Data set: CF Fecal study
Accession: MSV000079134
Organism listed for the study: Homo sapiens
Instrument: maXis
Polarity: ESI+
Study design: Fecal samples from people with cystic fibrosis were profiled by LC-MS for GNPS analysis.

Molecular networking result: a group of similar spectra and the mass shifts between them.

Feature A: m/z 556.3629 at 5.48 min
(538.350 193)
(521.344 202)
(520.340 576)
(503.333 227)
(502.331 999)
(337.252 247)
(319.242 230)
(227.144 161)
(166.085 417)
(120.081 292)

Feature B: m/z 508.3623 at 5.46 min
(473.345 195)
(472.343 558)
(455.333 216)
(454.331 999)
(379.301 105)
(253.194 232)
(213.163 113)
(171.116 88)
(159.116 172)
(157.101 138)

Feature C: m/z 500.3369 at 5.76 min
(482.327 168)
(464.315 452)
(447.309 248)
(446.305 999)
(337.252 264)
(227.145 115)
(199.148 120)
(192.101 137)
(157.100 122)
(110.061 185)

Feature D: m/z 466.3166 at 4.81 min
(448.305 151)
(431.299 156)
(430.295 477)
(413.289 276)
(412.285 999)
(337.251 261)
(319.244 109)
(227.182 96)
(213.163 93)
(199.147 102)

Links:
A - C: 56.026 (+C3H4O)
A - D: 90.046 (+C7H6)
B - D: 42.046 (+C3H6)

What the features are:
A: Formula C33H49NO6, ion [M+H]+. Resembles Phe-CA (CC(CCC(=O)NC(Cc1ccccc1)C(=O)O)C1CCC2C3C(O)CC4CC(O)CCC4(C)C3CC(O)C12C) but not peak for peak; possibly an isomer.
C: Composition C30H46NO5+; not identified further. Likely class: Steroids and steroid derivatives.
D: C26H43NO6, seen as [M+H]+. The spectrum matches glycocholic acid, CC(CCC(=O)NCC(=O)O)C1CCC2C3C(O)CC4CC(O)CCC4(C)C3CC(O)C12C (MSI level 2). No standard was run, so an isomer is possible. Class: Lipids and lipid-like molecules / Steroids and steroid derivatives.
B: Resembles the [M+H]+ spectrum of trihydroxycholestanoic acid (CC(CCCC(C)C1CCC2C3C(O)CC4CC(O)CCC4(C)C3CC(O)C12C)C(=O)O, m/z 451.3418); the precursor differs by +C2H3NO. Ion C29H50NO6+, neutral C29H49NO6. The formula is firmer than the structure.
